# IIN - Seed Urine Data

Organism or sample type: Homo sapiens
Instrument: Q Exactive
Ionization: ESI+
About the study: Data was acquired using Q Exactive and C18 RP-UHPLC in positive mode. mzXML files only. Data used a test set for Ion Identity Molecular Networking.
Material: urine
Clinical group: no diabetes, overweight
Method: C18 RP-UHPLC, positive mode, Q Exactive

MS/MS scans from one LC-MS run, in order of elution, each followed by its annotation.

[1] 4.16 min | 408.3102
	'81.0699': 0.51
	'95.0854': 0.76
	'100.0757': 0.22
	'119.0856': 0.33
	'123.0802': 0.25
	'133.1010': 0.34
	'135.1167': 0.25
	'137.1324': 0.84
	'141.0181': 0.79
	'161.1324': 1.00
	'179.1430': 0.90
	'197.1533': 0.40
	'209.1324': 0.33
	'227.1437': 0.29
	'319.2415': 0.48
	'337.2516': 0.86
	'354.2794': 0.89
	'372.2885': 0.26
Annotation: Composition C24H42NO4+; not identified further. Likely class: Steroids and steroid derivatives.
Fragment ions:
  81.0699 = C6H9+
  95.0854 = C7H11+
  100.0757 = C5H10NO+
  119.0856 = C9H11+
  123.0802 = C8H11O+
  133.1010 = C10H13+
  135.1167 = C10H15+
  137.1324 = C10H17+
  141.0181 = C6H5O4+
  161.1324 = C12H17+
  179.1430 = C12H19O+
  197.1533 = C12H21O2+
  209.1324 = C16H17+ (C8H25NO4 lost)
  319.2415 = C24H31+ (H11NO4 lost)
  337.2516 = C24H33O+ (H9NO3 lost)
  354.2794 = C24H36NO+ (3 H2O lost)
  372.2885 = C24H38NO2+ (2 H2O lost)

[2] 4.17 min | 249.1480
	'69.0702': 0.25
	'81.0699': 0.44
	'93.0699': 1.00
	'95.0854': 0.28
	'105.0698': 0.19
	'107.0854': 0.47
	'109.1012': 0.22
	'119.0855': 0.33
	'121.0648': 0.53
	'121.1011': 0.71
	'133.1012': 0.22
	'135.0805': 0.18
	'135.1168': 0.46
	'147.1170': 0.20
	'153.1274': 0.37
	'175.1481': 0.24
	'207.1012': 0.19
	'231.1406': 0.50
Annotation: Composition C15H21O3+; not identified further.
Fragment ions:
  69.0702 = C5H9+ (C10H12O3 lost)
  81.0699 = C6H9+ (C9H12O3 lost)
  93.0699 = C7H9+ (C8H12O3 lost)
  95.0854 = C7H11+ (C8H10O3 lost)
  105.0698 = C8H9+ (C7H12O3 lost)
  107.0854 = C8H11+ (C7H10O3 lost)
  109.1012 = C8H13+ (C7H8O3 lost)
  119.0855 = C9H11+ (C6H10O3 lost)
  121.0648 = C8H9O+ (C7H12O2 lost)
  121.1011 = C9H13+ (C6H8O3 lost)
  133.1012 = C10H13+ (C5H8O3 lost)
  135.0805 = C9H11O+ (C6H10O2 lost)
  135.1168 = C10H15+ (C5H6O3 lost)
  147.1170 = C11H15+ (C4H6O3 lost)
  153.1274 = C10H17O+ (C5H4O2 lost)
  175.1481 = C13H19+ (C2H2O3 lost)
  207.1012 = C12H15O3+ (C3H6 lost)

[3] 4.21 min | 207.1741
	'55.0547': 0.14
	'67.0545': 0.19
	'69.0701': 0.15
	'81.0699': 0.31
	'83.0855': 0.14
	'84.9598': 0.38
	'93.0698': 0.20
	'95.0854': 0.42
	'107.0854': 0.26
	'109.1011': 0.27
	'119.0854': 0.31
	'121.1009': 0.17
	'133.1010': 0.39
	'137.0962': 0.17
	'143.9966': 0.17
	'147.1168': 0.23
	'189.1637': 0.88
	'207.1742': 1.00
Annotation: Composition C14H23O+; not identified further.
Fragment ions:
  55.0547 = C4H7+ (C10H16O lost)
  67.0545 = C5H7+ (C9H16O lost)
  69.0701 = C5H9+ (C9H14O lost)
  81.0699 = C6H9+ (C8H14O lost)
  83.0855 = C6H11+ (C8H12O lost)
  93.0698 = C7H9+ (C7H14O lost)
  95.0854 = C7H11+ (C7H12O lost)
  107.0854 = C8H11+ (C6H12O lost)
  109.1011 = C8H13+ (C6H10O lost)
  119.0854 = C9H11+ (C5H12O lost)
  121.1009 = C9H13+ (C5H10O lost)
  133.1010 = C10H13+ (C4H10O lost)
  137.0962 = C9H13O+ (C5H10 lost)
  147.1168 = C11H15+ (C3H8O lost)
  189.1637 = C14H21+ (H2O lost)
  207.1742 = C14H23O+ (precursor)

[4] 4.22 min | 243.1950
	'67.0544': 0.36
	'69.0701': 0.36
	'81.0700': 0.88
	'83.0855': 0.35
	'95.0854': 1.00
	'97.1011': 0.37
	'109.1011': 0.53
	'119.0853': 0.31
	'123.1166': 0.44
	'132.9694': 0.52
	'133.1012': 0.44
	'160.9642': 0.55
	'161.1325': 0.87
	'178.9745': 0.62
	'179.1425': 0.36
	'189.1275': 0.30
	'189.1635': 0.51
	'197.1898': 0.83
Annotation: C14H27O3+; most likely C14H26O3 as [M+H]+. No structure assigned.
Fragment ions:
  67.0544 = C5H7+ (C9H20O3 lost)
  69.0701 = C5H9+ (C9H18O3 lost)
  81.0700 = C6H9+ (C8H18O3 lost)
  83.0855 = C6H11+ (C8H16O3 lost)
  95.0854 = C7H11+ (C7H16O3 lost)
  97.1011 = C7H13+ (C7H14O3 lost)
  109.1011 = C8H13+ (C6H14O3 lost)
  119.0853 = C9H11+ (C5H16O3 lost)
  123.1166 = C9H15+ (C5H12O3 lost)
  133.1012 = C10H13+ (C4H14O3 lost)
  161.1325 = C12H17+ (C2H10O3 lost)
  179.1425 = C12H19O+ (C2H8O2 lost)
  189.1635 = C14H21+ (3 H2O lost)
  197.1898 = C13H25O+ (CH2O2 lost)
Structure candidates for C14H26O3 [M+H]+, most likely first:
  13-keto myristic acid, CC(=O)CCCCCCCCCCCC(=O)O: 11%
  something else: 89%

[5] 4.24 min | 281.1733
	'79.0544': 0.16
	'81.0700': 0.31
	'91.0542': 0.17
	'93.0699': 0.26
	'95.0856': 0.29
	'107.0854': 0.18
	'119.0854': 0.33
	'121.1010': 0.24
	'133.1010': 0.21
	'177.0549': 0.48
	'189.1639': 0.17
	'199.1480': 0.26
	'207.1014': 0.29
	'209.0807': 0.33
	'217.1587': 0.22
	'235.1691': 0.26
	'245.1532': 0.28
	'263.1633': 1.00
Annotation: Composition C16H25O4+; not identified further.
Fragment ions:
  79.0544 = C6H7+
  81.0700 = C6H9+
  91.0542 = C7H7+ (C9H18O4 lost)
  93.0699 = C7H9+ (C9H16O4 lost)
  95.0856 = C7H11+ (C9H14O4 lost)
  107.0854 = C8H11+ (C8H14O4 lost)
  119.0854 = C9H11+ (C7H14O4 lost)
  121.1010 = C9H13+ (C7H12O4 lost)
  133.1010 = C10H13+ (C6H12O4 lost)
  189.1639 = C14H21+ (C2H4O4 lost)
  199.1480 = C15H19+ (CH6O4 lost)
  207.1014 = C12H15O3+ (C4H10O lost)
  209.0807 = C11H13O4+ (C5H12 lost)
  217.1587 = C15H21O+ (CH2O2 + H2O lost)
  235.1691 = C15H23O2+ (CH2O2 lost)
  245.1532 = C16H21O2+ (2 H2O lost)
  263.1633 = C16H23O3+ (H2O lost)

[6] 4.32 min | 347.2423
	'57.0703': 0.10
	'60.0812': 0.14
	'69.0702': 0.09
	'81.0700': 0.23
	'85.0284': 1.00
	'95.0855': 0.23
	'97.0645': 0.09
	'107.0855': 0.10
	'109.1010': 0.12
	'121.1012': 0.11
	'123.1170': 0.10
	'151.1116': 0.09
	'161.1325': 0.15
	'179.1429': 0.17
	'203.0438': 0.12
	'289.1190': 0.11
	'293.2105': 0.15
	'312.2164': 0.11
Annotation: C18H35O6+; most likely C18H34O6 as [M+H]+. No structure assigned.
Fragment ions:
  57.0703 = C4H9+
  69.0702 = C5H9+
  81.0700 = C6H9+
  85.0284 = C4H5O2+
  95.0855 = C7H11+
  97.0645 = C6H9O+
  107.0855 = C8H11+
  109.1010 = C8H13+
  121.1012 = C9H13+
  123.1170 = C9H15+
  151.1116 = C10H15O+ (C8H20O5 lost)
  161.1325 = C12H17+ (C6H18O6 lost)
  179.1429 = C12H19O+ (C6H16O5 lost)
  293.2105 = C18H29O3+ (3 H2O lost)

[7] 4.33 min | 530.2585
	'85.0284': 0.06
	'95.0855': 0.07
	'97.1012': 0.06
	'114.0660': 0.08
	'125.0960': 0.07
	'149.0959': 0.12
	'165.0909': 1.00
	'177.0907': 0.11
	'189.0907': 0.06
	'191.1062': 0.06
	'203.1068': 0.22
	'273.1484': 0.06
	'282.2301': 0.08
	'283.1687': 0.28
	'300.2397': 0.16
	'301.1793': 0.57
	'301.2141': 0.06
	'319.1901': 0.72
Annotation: C25H40NO11+; most likely C25H36O11 as [M+NH4]+. No structure assigned.
Fragment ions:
  85.0284 = C4H5O2+
  95.0855 = C7H11+
  97.1012 = C7H13+
  125.0960 = C8H13O+
  149.0959 = C10H13O+
  165.0909 = C10H13O2+
  177.0907 = C11H13O2+
  189.0907 = C12H13O2+
  191.1062 = C12H15O2+
  203.1068 = C13H15O2+
  273.1484 = C17H21O3+
  283.1687 = C19H23O2+
  301.1793 = C19H25O3+
  319.1901 = C19H27O4+

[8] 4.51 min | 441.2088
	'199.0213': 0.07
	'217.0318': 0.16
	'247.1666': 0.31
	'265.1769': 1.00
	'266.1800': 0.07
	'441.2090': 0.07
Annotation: C20H34NaO9+; most likely C20H34O9 as [M+Na]+. No structure assigned.
Fragment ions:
  199.0213 = C6H8NaO6+
  217.0318 = C6H10NaO7+
  247.1666 = C14H24NaO2+ (C6H10O7 lost)
  265.1769 = C14H26NaO3+ (C6H8O6 lost)
  441.2090 = C20H34NaO9+ (precursor)

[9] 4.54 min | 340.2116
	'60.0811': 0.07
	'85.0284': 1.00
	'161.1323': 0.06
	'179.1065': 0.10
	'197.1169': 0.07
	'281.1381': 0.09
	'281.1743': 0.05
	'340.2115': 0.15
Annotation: CAR 11:3;O, C18H29NO5, [M+H]+; acylcarnitine by its class-specific fragments.
Fragment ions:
  60.0811 = C3H10N+
  85.0284 = C4H5O2+
  161.1323 = C12H17+ (C6H13NO5 lost)
  179.1065 = C11H15O2+ (C7H15NO3 lost)
  197.1169 = C11H17O3+ (C7H13NO2 lost)
  281.1381 = C15H21O5+ (C3H9N lost)
  281.1743 = C16H25O4+ (C2H5NO lost)
  340.2115 = C18H30NO5+ (precursor)

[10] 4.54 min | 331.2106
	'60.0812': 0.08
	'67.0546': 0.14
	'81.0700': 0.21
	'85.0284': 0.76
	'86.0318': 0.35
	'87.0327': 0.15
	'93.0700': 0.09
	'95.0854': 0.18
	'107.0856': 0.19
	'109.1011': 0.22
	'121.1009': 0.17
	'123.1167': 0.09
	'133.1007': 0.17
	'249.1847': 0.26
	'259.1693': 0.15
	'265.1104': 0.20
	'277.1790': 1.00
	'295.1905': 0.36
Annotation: C17H31O6+; most likely C17H30O6 as [M+H]+. No structure assigned.
Fragment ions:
  67.0546 = C5H7+
  81.0700 = C6H9+
  85.0284 = C4H5O2+
  93.0700 = C7H9+
  95.0854 = C7H11+
  107.0856 = C8H11+
  109.1011 = C8H13+
  121.1009 = C9H13+
  123.1167 = C9H15+
  133.1007 = C10H13+ (C7H18O6 lost)
  249.1847 = C16H25O2+ (CH6O4 lost)
  259.1693 = C17H23O2+ (H8O4 lost)
  277.1790 = C17H25O3+ (3 H2O lost)
  295.1905 = C17H27O4+ (2 H2O lost)

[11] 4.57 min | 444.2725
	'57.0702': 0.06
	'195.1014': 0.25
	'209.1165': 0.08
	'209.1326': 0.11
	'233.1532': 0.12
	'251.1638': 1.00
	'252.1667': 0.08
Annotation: Composition C26H38NO5+; not identified further. Likely class: Steroids and steroid derivatives.
Fragment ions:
  57.0702 = C4H9+
  195.1014 = C11H15O3+
  209.1165 = C12H17O3+
  209.1326 = C16H17+
  233.1532 = C15H21O2+
  251.1638 = C15H23O3+ (C11H15NO2 lost)

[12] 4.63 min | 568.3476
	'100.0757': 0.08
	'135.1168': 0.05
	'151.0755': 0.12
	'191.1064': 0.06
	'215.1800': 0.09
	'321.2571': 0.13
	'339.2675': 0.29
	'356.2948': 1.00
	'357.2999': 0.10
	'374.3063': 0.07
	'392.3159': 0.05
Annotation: C30H50NO9+; most likely C30H49NO9 as [M+H]+. No structure assigned. Likely class: Steroids and steroid derivatives.
Fragment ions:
  100.0757 = C5H10NO+
  135.1168 = C10H15+
  151.0755 = C9H11O2+
  191.1064 = C12H15O2+
  215.1800 = C16H23+
  339.2675 = C24H35O+
  356.2948 = C24H38NO+
  374.3063 = C24H40NO2+ (C6H10O7 lost)
  392.3159 = C24H42NO3+ (C6H8O6 lost)
Structure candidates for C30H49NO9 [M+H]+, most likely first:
  CC(CCC(N)=O)C1CCC2C3CCC4CC(OC5OC(C(=O)O)C(O)C(O)C5O)CCC4(C)C3CC(O)C12C (in silico): 20%
  something else: 80%
